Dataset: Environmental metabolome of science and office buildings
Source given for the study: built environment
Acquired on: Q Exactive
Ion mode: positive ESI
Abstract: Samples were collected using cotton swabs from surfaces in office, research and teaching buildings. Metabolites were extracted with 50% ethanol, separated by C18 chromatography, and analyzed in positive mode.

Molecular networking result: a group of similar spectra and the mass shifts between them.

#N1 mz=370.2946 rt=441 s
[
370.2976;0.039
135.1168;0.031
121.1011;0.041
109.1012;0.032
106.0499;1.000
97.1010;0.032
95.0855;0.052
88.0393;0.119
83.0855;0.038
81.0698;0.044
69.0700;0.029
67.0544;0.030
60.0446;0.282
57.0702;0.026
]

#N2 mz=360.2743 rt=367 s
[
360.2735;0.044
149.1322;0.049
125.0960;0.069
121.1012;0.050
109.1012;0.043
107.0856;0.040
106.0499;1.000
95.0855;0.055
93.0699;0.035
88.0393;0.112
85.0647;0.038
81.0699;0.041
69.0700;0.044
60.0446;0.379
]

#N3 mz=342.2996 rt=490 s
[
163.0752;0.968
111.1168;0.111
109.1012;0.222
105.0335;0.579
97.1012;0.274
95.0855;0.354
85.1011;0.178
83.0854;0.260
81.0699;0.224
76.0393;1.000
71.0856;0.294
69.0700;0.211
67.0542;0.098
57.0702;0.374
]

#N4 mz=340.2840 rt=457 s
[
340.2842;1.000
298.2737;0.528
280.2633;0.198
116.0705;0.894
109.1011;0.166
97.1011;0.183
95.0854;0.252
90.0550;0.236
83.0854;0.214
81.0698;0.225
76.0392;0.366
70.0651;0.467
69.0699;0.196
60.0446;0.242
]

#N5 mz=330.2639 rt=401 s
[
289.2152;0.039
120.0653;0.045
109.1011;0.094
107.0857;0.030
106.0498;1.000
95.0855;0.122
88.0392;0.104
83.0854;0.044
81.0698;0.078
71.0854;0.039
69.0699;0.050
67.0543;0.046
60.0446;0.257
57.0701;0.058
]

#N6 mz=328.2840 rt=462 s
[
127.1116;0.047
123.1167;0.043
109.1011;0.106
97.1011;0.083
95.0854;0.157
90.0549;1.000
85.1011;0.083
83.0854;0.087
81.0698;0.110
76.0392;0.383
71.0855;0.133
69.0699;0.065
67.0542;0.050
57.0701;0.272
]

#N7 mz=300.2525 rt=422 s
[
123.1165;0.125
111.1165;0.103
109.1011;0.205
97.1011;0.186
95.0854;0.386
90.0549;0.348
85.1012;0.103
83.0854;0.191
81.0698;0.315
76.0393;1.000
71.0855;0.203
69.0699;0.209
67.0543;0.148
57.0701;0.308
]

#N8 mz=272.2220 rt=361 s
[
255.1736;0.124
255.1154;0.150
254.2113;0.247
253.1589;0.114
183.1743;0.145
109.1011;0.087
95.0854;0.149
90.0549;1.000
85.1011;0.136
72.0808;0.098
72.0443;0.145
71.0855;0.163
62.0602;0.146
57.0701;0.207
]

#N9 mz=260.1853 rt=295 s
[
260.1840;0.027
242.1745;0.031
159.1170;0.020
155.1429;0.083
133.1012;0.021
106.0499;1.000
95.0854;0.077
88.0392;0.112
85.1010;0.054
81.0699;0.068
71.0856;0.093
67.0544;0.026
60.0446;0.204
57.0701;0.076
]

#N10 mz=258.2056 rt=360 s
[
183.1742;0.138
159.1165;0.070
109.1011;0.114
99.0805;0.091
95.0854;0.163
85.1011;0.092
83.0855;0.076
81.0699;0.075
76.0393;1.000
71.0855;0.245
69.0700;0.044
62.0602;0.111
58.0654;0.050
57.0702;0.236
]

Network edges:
N6 vs N7: delta m/z 28.0315, +C2H4
N5 vs N7: delta m/z 30.0114, +CH2O
N7 vs N10: delta m/z 42.0469, +C3H6
N3 vs N7: delta m/z 42.0471, +C3H6
N4 vs N7: delta m/z 40.0315, +C3H4
N1 vs N5: delta m/z 40.0306, +C3H4
N5 vs N9: delta m/z 70.0786, +C5H10
N2 vs N5: delta m/z 30.0103, +CH2O
N8 vs N10: delta m/z 14.0164, +CH2

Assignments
N7: [M+H]+ of C17H33NO3. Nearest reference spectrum Gly-C15:0, CCCCCCCCCCCCCCC(=O)NCC(=O)O; the fit is partial, so an isomer is as likely. The spectrum does not place double bonds or branches. Belongs to Carboxylic acids and derivatives.
N6: C19H38NO3+; most likely C19H37NO3 as [M+H]+. No structure assigned. Likely class: Carboxylic acids and derivatives.
N5: C18H36NO4+; most likely C18H35NO4 as [M+H]+. No structure assigned. Likely class: Carboxylic acids and derivatives.
N10: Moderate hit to N-Lauroylglycine, CCCCCCCCCCCC(=O)NCC(=O)O; C14H27NO3 as [M+H]+. The formula is firmer than the structure. The spectrum does not place double bonds or branches. (Organic acids and derivatives / Carboxylic acids and derivatives)
N3: The ion is C20H40NO3+.
N4: The ion is C20H38NO3+.
N1: The ion is C21H40NO4+. Likely class: Carboxylic acids and derivatives.
N9: [M+H]+, C13H25NO4, CCCCCCCCCC(=O)NC(CO)C(=O)O, Ser-C10:0 [level 2]
N2: Fragment formulas: 106.0499 C3H8NO3+, 88.0393 C3H6NO2+, 60.0446 C2H6NO+. C19H38NO5+; most likely C19H37NO5 as [M+H]+. No structure assigned. Likely class: Carboxylic acids and derivatives.
N8: C15H30NO3+; most likely C15H29NO3 as [M+H]+. No structure assigned.
